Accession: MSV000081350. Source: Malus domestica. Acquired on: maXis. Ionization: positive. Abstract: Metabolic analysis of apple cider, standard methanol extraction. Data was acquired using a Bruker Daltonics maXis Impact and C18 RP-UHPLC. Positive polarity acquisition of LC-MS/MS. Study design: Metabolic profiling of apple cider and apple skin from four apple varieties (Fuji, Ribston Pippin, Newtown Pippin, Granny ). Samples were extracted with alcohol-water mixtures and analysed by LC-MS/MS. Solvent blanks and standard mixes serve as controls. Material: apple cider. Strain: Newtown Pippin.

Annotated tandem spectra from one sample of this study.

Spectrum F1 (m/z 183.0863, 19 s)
61.031[91];69.034[1000] (C4H5O+);71.050[41] (C4H7O+);73.029[73] (C3H5O2+);81.034[245] (C5H5O+);83.049[716] (C5H7O+);84.054[51];85.029[688] (C4H5O2+ (C2H10O4 lost));87.044[216] (C4H7O2+ (C2H8O4 lost));91.039[49] (C3H7O3+ (C3H8O3 lost));95.049[50];99.044[337] (C5H7O2+ (CH8O4 lost));103.039[151] (C4H7O3+ (C2H8O3 lost));111.044[329] (C6H7O2+ (H8O4 lost));119.019[44];129.055[109] (C6H9O3+ (3 H2O lost));149.025[48];157.034[53]
Result: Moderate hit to Mannitol, OCC(O)C(O)C(O)C(O)CO; C6H14O6 as [M+H]+. The formula is firmer than the structure. Compound class: Organic oxygen compounds > Organooxygen compounds.

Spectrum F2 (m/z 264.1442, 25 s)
84.960[39];86.097[94] (C5H12N+);87.032[104];88.038[43];97.029[43] (C5H5O2+);98.097[57] (C6H12N+);126.054[68] (C6H8NO2+);128.107[117] (C7H14NO+);131.057[240];140.107[37];144.065[42] (C6H10NO3+);182.118[147] (C10H16NO2+ (CH6O4 lost));200.128[1000] (C10H18NO3+ (CH2O2 + H2O lost));201.130[127];214.070[56];218.139[52];228.124[144];246.134[101] (C11H20NO5+ (H2O lost))
Result: C11H22NO6+; most likely C11H21NO6 as [M+H]+. No structure assigned. Likely class: Carboxylic acids and derivatives. (p = 0.98).
Chance of each structure for C11H21NO6 [M+H]+: CC(C)CC(NCC(=O)C(O)C(O)CO)C(=O)O 19%; CC(C)CC(NCC1(O)OCC(O)C1O)C(=O)O (in silico) 16%; none of these 65%

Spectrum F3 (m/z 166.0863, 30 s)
77.039[40];79.054[48] (C6H7+ from *c1ccccc1);91.054[78] (C7H7+ benzyl/tropylium);93.070[71] (C7H9+ from *Cc1ccccc1);95.049[62] (C6H7O+ (C3H5NO lost));103.054[739] (C8H7+ (CH5NO2 lost));104.058[59];105.045[105];119.073[21];120.081[1000] (C8H10N+ phenylalanine immonium);121.083[90]
Result: Level 2: Phenylalanine | C9H11NO2 | [M+H]+ | OC(=O)C(N)Cc1ccccc1. Belongs to Organic acids and derivatives / Carboxylic acids and derivatives.

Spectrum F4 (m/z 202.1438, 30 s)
70.066[90];82.064[36];84.079[43];85.089[147];86.097[56] (C5H12N+);87.068[28];88.076[50] (C4H10NO+);96.081[41] (C6H10N+);98.974[51];108.083[34];111.021[28];120.027[25];136.111[57];138.127[226] (C9H16N+ (CH2O2 + H2O lost));149.013[31];154.048[59];156.138[1000] (C9H18NO+ (CH2O2 lost));157.141[89]
Result: C10H20NO3+; most likely C10H19NO3 as [M+H]+. No structure assigned. Likely class: Carboxylic acids and derivatives. (p = 0.96).
Chance of each structure for C10H19NO3 [M+H]+: CC(=O)C(C)NC(CC(C)C)C(=O)O (in silico) 8%; CCC(C)C(NC(C)C(C)=O)C(=O)O (in silico) 7%; none of these 85%

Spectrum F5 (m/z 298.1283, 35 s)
91.054[97] (C7H7+);103.053[130];105.071[137];107.048[88];120.080[407] (C8H10N+);130.066[162] (C9H8N+);131.057[406];132.081[320] (C9H10N+);144.081[345] (C10H10N+);156.080[204] (C11H10N+);162.091[229] (C10H12NO+);174.093[101];198.094[99];216.103[291];234.112[1000] (C13H16NO3+ (CH2O2 + H2O lost));235.117[148];262.108[315] (C14H16NO4+ (2 H2O lost));280.116[206]
Result: C14H20NO6+; most likely C14H19NO6 as [M+H]+. No structure assigned. Likely class: Carboxylic acids and derivatives. (p = 0.98).
Chance of each structure for C14H19NO6 [M+H]+: O=C(O)C(Cc1ccccc1)NCC1(O)OCC(O)C1O 28%; O=CC(NC(Cc1ccccc1)C(=O)O)C(O)C(O)CO (in silico) 5%; O=C(O)C(Cc1ccccc1)N=CC(O)C(O)C(O)CO (in silico) 3%; none of these 64%

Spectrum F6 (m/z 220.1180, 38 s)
67.057[88];70.029[195] (C3H4NO+);85.066[110];90.055[363] (C3H8NO2+);95.051[154];96.080[130] (C6H10N+);98.024[514] (C4H4NO2+);98.974[83];103.076[106];113.059[100] (C6H9O2+);116.035[86] (C4H6NO3+ from *C(=O)NCCC(=O)O);124.075[1000] (C7H10NO+ (C2H8O4 lost));131.002[263];142.087[287] (C7H12NO2+ (C2H6O3 lost));149.012[338];167.023[146];184.098[215];202.107[256] (C9H16NO4+ (H2O lost))
Result: Best structure, with high confidence: pantothenic acid, CC(C)(CO)C(O)C(=O)NCCC(=O)O (C9H17NO5, [M+H]+). Likely class: Organooxygen compounds. (p = 0.91).
Chance of each structure for C9H17NO5 [M+H]+: pantothenic acid, CC(C)(CO)C(O)C(=O)NCCC(=O)O 91%; none of these 9%

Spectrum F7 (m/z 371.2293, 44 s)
84.045[285] (C4H6NO+);84.081[418] (C5H10N+);86.097[497] (C5H12N+);129.066[342];129.102[269] (C6H13N2O+);130.086[795] (C6H12NO2+);131.088[39];147.045[62];147.113[639] (C6H15N2O2+);169.133[91];197.128[1000] (C10H17N2O2+);198.135[83];207.014[43];211.062[72];225.125[39];260.194[67];270.181[78];371.229[793] (precursor)
Result: Level 3: related to the [M+H]+ ion of PyroGlu-Pro-Lys, NCCCCC(NC(=O)C1CCCN1C(=O)C1CCC(=O)N1)C(=O)O, with +CH4 (+16.0313 Da). 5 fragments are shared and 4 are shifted. Ion C17H31N4O5+, neutral C17H30N4O5. The scaffold is a hypothesis.

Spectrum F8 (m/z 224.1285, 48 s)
91.055[100] (C7H7+);103.054[208] (C8H7+);105.070[396] (C8H9+);113.961[57];115.055[61] (C9H7+);118.066[145] (C8H8N+);120.080[155] (C8H10N+);128.063[89];130.064[120] (C9H8N+ (C3H10O3 lost));130.999[107];131.073[89];131.974[80];143.085[53] (C11H11+ (CH7NO3 lost));149.009[95];160.112[1000] (C11H14N+ (CH2O2 + H2O lost));161.117[72];167.024[68];178.123[255] (C11H16NO+ (CH2O2 lost))
Result: Composition C12H18NO3+; not identified further. Likely class: Carboxylic acids and derivatives. (p = 1.00)

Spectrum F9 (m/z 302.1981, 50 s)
81.069[125] (C6H9+);84.081[167] (C5H10N+);86.097[210] (C5H12N+);102.091[1000] (C5H12NO+);103.094[99];123.116[380] (C9H15+);128.107[157] (C7H14NO+);149.014[64];168.070[59];185.166[78];187.108[70];201.007[52];213.125[102];302.196[317] (precursor)
Result: Composition C15H28NO5+; not identified further. (p = 0.94).
Chance of each structure for C15H27NO5 [M+H]+: CC1(C)CC(OC(=O)CCC(=O)O)CC(C)(C)N1CCO 15%; none of these 85%

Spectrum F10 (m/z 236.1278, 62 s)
79.055[50];91.054[104] (C7H7+);103.054[89] (C8H7+);105.070[64] (C8H9+);107.049[55] (C7H7O+);118.065[171] (C8H8N+);119.073[1000] (C8H9N+•);120.079[294];131.051[37];131.086[38];134.972[43];149.013[43];156.081[34];157.090[61];164.986[151];172.111[204] (C12H14N+ (CH2O2 + H2O lost));190.122[593] (C12H16NO+ (CH2O2 lost));191.127[88]
Result: C13H18NO3+; most likely C13H17NO3 as [M+H]+. No structure assigned. Likely class: Carboxylic acids and derivatives. (p = 0.92).
Chance of each structure for C13H17NO3 [M+H]+: CC(=O)C(C)NC(Cc1ccccc1)C(=O)O (in silico) 19%; none of these 81%

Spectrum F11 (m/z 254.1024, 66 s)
74.024[106] (C2H4NO2+);91.055[286] (C7H7+);117.070[420] (C9H9+);128.062[129] (C10H8+•);129.070[1000] (C10H9+);130.073[75];135.080[405] (C9H11O+);144.081[696] (C10H10N+);145.064[228] (C10H9O+);145.084[72];146.096[237] (C10H12N+);154.064[136] (C11H8N+);155.060[151];172.076[869] (C11H10NO+ (CH6O4 lost));173.060[116] (C11H9O2+ (CH7NO3 lost));173.079[144];188.036[64];190.086[415] (C11H12NO2+ (CH2O2 + H2O lost))
Result: C12H16NO5+; most likely C12H15NO5 as [M+H]+. No structure assigned. (p = 0.99).
Chance of each structure for C12H15NO5 [M+H]+: 4-amino-2-benzyl-2-hydroxypentanedioic acid, NC(CC(O)(Cc1ccccc1)C(=O)O)C(=O)O 30%; NC(C(=O)O)C(O)C(Cc1ccccc1)C(=O)O (in silico) 4%; 3-amino-2-hydroxy-2-(2-phenylethyl)butanedioic acid, NC(C(=O)O)C(O)(CCc1ccccc1)C(=O)O 4%; none of these 62%

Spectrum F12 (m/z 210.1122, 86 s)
91.054[556] (C7H7+ benzyl/tropylium);92.059[37];107.049[109] (C7H7O+ hydroxybenzyl);109.066[36];118.066[77] (C8H8N+ (C3H8O3 lost));119.049[456] (C8H7O+ (C3H9NO2 lost));120.055[66];123.023[45];123.044[137] (C7H7O2+ (C4H9NO lost));131.002[48];135.023[42];136.075[1000] (C8H10NO+ tyrosine immonium);137.058[33];137.080[49];151.074[51]
Result: Best structure, with high confidence: Tyrosine ethyl ester, CCOC(=O)C(N)Cc1ccc(O)cc1 (C11H15NO3, [M+H]+). Likely class: Carboxylic acids and derivatives. (p = 0.93).
Chance of each structure for C11H15NO3 [M+H]+: Tyrosine ethyl ester, CCOC(=O)C(N)Cc1ccc(O)cc1 93%; none of these 7%

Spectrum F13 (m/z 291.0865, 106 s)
111.045[24] (C6H7O2+);119.050[59] (C8H7O+);123.044[620] (C7H7O2+);124.048[41];139.039[1000] (C7H7O3+);140.042[78];143.048[62] (C10H7O+);147.044[243] (C9H7O2+);148.048[26];161.059[126] (C10H9O2+);163.033[22];164.984[89];165.055[73] (C9H9O3+);169.050[22] (C8H9O4+);177.052[39];179.070[73] (C10H11O3+);189.055[41];207.065[136] (C11H11O4+ (C4H4O2 lost))
Result: C15H14O6, seen as [M+H]+. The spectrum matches epicatechin, Oc1cc(O)c2c(c1)OC(c1ccc(O)c(O)c1)C(O)C2 (MSI level 2). Alternative with the same formula: 3`,4,4`,5,7-Pentahydroxyflavan (Oc1cc(O)c2c(c1)OC(c1ccc(O)c(O)c1)CC2O). Belongs to Phenylpropanoids and polyketides > Flavonoids.

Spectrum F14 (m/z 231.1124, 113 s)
118.065[33] (C8H8N+);130.065[152] (C9H8N+ indolylmethyl (quinolinium));141.069[34];143.073[375] (C10H9N+•);144.077[88];146.059[66];154.066[73];155.068[29];156.081[105] (C11H10N+ (C2H5NO2 lost));157.088[134] (C11H11N+•);158.096[1000] (C11H12N+ (C2H3NO2 lost));159.101[69];167.073[56];168.081[242] (C12H10N+ (CH5NO2 lost));169.085[47];188.070[68] (C11H10NO2+ (C2H5N lost));196.077[32];214.086[31] (C13H12NO2+ (NH3 lost))
Result: C13H14N2O2, seen as [M+H]+. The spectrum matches Tetrahydroharman-3-carboxylic acid, CC1NC(C(=O)O)Cc2c1[nH]c1ccccc21 (MSI level 2). (Alkaloids and derivatives > Harmala alkaloids)

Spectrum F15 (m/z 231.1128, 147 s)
118.066[61];130.064[176] (C9H8N+ indolylmethyl (quinolinium));143.073[395] (C10H9N+•);144.080[106];146.059[79] (C9H8NO+ (C4H7NO lost));154.066[122] (C11H8N+ (C2H7NO2 lost));155.070[23];156.080[118] (C11H10N+ (C2H5NO2 lost));157.088[100] (C11H11N+•);158.096[1000] (C11H12N+ (C2H3NO2 lost));159.100[85];167.073[39];168.081[239] (C12H10N+ (CH5NO2 lost));169.083[43];170.095[31];188.071[38] (C11H10NO2+ (C2H5N lost));196.076[29] (C13H10NO+ (H2O + NH3 lost));214.086[36] (C13H12NO2+ (NH3 lost))
Result: Tetrahydroharman-3-carboxylic acid, C13H14N2O2, [M+H]+, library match (level 2). SMILES CC1NC(C(=O)O)Cc2c1[nH]c1ccccc21. Class: Alkaloids and derivatives > Harmala alkaloids.

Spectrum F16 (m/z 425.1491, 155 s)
85.029[140] (C4H5O2+);92.049[134] (C6H6N+);108.045[203] (C6H6NO+);121.052[88];122.061[123];124.087[402] (C6H10N3+);129.055[219] (C6H9O3+);147.066[137];149.012[67];156.011[552] (C6H6NO2S+);186.033[153];204.043[938];205.045[76];238.108[521];239.115[94] (C12H17NO4+•);254.103[67] (C12H16NO5+);302.069[298] (C12H16NO6S+);425.149[1000] (precursor)
Result: C18H25N4O6S+; most likely C18H24N4O6S as [M+H]+. No structure assigned. Likely class: Benzene and substituted derivatives. (p = 0.93).
Chance of each structure for C18H24N4O6S [M+H]+: Cc1cc(C)nc(NS(=O)(=O)c2ccc(NC3OC(C)C(O)C(O)C3O)cc2)n1 (in silico) 22%; none of these 78%

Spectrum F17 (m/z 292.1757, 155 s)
86.098[57];87.032[56];98.096[31];114.055[49] (C5H8NO2+);126.056[36];128.107[93] (C7H14NO+);131.057[122];144.067[39];160.135[34];164.106[53] (C10H14NO+);182.118[242] (C10H16NO2+);200.128[1000] (C10H18NO3+ (C3H8O3 lost));201.132[109];218.139[39];238.144[72] (C13H20NO3+ (3 H2O lost));256.154[214] (C13H22NO4+ (2 H2O lost));257.158[28];274.166[125]
Result: C13H26NO6+; most likely C13H25NO6 as [M+H]+. No structure assigned. (p = 0.72)

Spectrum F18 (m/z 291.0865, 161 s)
111.044[41] (C6H7O2+);119.049[82] (C8H7O+);123.044[680] (C7H7O2+);124.047[56];131.057[37];139.039[1000] (C7H7O3+);140.042[71];143.049[67] (C10H7O+);147.044[328] (C9H7O2+);158.081[41];161.060[160] (C10H9O2+);165.054[82] (C9H9O3+);179.071[82] (C10H11O3+);189.055[50] (C11H9O3+);200.127[135];207.065[135] (C11H11O4+ (C4H4O2 lost));215.069[36];256.156[35]
Result: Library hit: epicatechin; C15H14O6; [M+H]+; Oc1cc(O)c2c(c1)OC(c1ccc(O)c(O)c1)C(O)C2. The spectrum does not separate it from 3`,4,4`,5,7-Pentahydroxyflavan (Oc1cc(O)c2c(c1)OC(c1ccc(O)c(O)c1)CC2O). Class: Phenylpropanoids and polyketides / Flavonoids.

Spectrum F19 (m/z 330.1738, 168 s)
107.085[119] (C8H11+);121.101[438] (C9H13+);125.096[193] (C8H13O+);135.080[167] (C9H11O+);135.116[98] (C10H15+);147.117[91] (C11H15+);149.096[200] (C10H13O+);153.091[133] (C9H13O2+);163.147[98] (C12H19+);165.127[88] (C11H17O+);167.107[524] (C10H15O2+);173.132[427] (C13H17+);191.143[1000] (C13H19O+);192.147[108];197.100[111] (C11H17OS+);209.154[290] (C13H21O2+);241.126[695] (C13H21O2S+ (C3H7NO2 lost));242.130[85]
Result: Composition C16H28NO4S+; not identified further. (p = 1.00)

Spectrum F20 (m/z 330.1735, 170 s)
107.085[218] (C8H11+);121.101[550] (C9H13+);125.097[286] (C8H13O+);133.101[109] (C10H13+);135.080[238] (C9H11O+);135.116[107] (C10H15+);147.117[107] (C11H15+);149.096[273] (C10H13O+);149.131[108];153.091[106] (C9H13O2+);163.147[163] (C12H19+);167.106[657] (C10H15O2+);173.133[613] (C13H17+);191.143[1000] (C13H19O+);192.146[105];197.099[130] (C11H17OS+);209.153[312] (C13H21O2+);241.125[688] (C13H21O2S+ (C3H7NO2 lost))
Result: Composition C16H28NO4S+; not identified further. (p = 1.00)

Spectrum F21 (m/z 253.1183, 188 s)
92.050[41] (C6H6N+);130.065[56] (C9H8N+);133.076[72] (C8H9N2+);146.084[64];147.092[878] (C9H11N2+);148.098[122];161.074[42];161.108[1000] (C10H13N2+ (C2H4O4 lost));162.112[147];165.102[143] (C9H13N2O+ (C3H4O3 lost));175.087[188] (C10H11N2O+ (C2H6O3 lost));189.103[165] (C11H13N2O+ (CH2O2 + H2O lost));193.097[115] (C10H13N2O2+ (C2H4O2 lost));207.113[695] (C11H15N2O2+ (CH2O2 lost));208.116[65];217.098[123];235.108[954] (C12H15N2O3+ (H2O lost));236.112[91]
Result: C12H17N2O4+; most likely C12H16N2O4 as [M+H]+. No structure assigned. Likely class: Diazines. (p = 1.00).
Chance of each structure for C12H16N2O4 [M+H]+: 3-ethyl-2,5-pyrazinedipropanoic acid, CCc1nc(CCC(=O)O)cnc1CCC(=O)O 43%; Cc1nc(CCC(=O)O)c(C)nc1CCC(=O)O 11%; O=C(O)CCCc1cnc(CCCC(=O)O)cn1 (in silico) 3%; none of these 43%

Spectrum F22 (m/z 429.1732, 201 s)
123.043[24] (C7H7O2+);139.040[31];151.038[24];165.055[50] (C9H9O3+);175.042[14];177.054[15];185.043[18];189.052[13];203.053[250] (C6H12NaO6+);205.120[31] (C11H18NaO2+);241.078[14];249.111[43];257.100[17];259.061[19];267.121[460] (C12H20NaO5+);268.124[52];277.071[78];429.174[1000] (precursor)
Result: C18H30NaO10+; most likely C18H30O10 as [M+Na]+. No structure assigned. (p = 0.97)

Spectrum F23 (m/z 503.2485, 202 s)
107.086[84] (C8H11+);109.066[43];121.101[85] (C9H13+);133.101[1000] (C10H13+);134.106[96];135.080[162] (C9H11O+);137.096[740] (C9H13O+);138.099[75];147.117[58] (C11H15+);149.132[270] (C11H17+);151.111[60] (C10H15O+);163.147[56] (C12H19+);165.129[67];173.132[77] (C13H17+);191.142[748] (C13H19O+);192.146[127];209.153[698] (C13H21O2+);210.157[129]
Result: C24H39O11+; most likely C24H38O11 as [M+H]+. No structure assigned. Likely class: Fatty Acyls. (p = 0.98).
Chance of each structure for C24H38O11 [M+H]+: Eriojaposide A, CC1=CC(=O)CC(C)(C)C1C=CC(C)OC1OC(COC2OCC(O)C(O)C2O)C(O)C(O)C1O 27%; CC1=CC(=O)CC(C)(C)C1C=CC(C)OC1OC(COC2OC(CO)C(O)C2O)C(O)C(O)C1O 10%; 3-Oxo-alpha-ionol 9-[apiosyl-(1->6)-glucoside], CC1=CC(=O)CC(C)(C)C1C=CC(C)OC1OC(COC2OCC(O)(CO)C2O)C(O)C(O)C1O 8%; none of these 55%

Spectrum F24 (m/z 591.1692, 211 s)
233.115[52] (C12H18NaO3+);297.077[50];317.083[266] (C11H18NaO9+);591.170[1000] (precursor)
Result: C26H32NaO14+; most likely C26H32O14 as [M+Na]+. No structure assigned. (p = 0.98)

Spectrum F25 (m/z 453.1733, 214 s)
143.030[19];163.112[32] (C11H15O+);185.042[24] (C6H10NaO5+);203.052[211] (C6H12NaO6+);229.121[43] (C15H17O2+);247.134[35];263.091[22] (C14H15O5+);265.078[21];273.117[25] (C9H21O9+);281.105[30];291.121[451] (C14H20NaO5+);292.124[84];303.066[18];304.060[34];307.087[26];367.106[17];409.181[27] (C19H30NaO8+ (CO2 lost));453.174[1000] (precursor)
Result: C20H30NaO10+; most likely C20H30O10 as [M+Na]+. No structure assigned. (p = 0.98)

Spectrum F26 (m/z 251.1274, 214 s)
91.054[103] (C7H7+);105.046[87];105.070[179] (C8H9+);107.049[214] (C7H7O+);107.086[121] (C8H11+);129.067[92];130.077[132] (C10H10+•);131.083[99];145.064[143] (C10H9O+);145.100[462] (C11H13+);147.080[96] (C10H11O+);148.090[90];158.073[99];159.078[89];159.118[232];163.111[1000] (C11H15O+ (C3H4O3 lost));173.097[149];187.110[161]
Result: C14H19O4+; most likely C14H18O4 as [M+H]+. No structure assigned. (p = 0.74)

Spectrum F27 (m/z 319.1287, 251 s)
130.065[169] (C9H8N+);131.000[62];132.080[232] (C9H10N+);142.065[60] (C10H8N+);149.012[79];158.079[65];159.091[1000] (C10H11N2+);160.074[57];160.095[55];167.021[58];170.059[310] (C11H8NO+);184.076[118] (C12H10NO+);185.070[448] (C11H9N2O+);188.072[60];201.102[62] (C12H13N2O+);216.102[111] (C13H14NO2+);227.082[250] (C13H11N2O2+ (C3H8O3 lost));245.092[145] (C13H13N2O3+ (C3H6O2 lost))
Result: C16H19N2O5+; most likely C16H18N2O5 as [M+H]+. No structure assigned. Likely class: Carboxylic acids and derivatives. (p = 0.98).
Chance of each structure for C16H18N2O5 [M+H]+: CCOC(=O)C(Cc1c[nH]c2ccccc12)NC(=O)CC(=O)O (in silico) 19%; none of these 81%
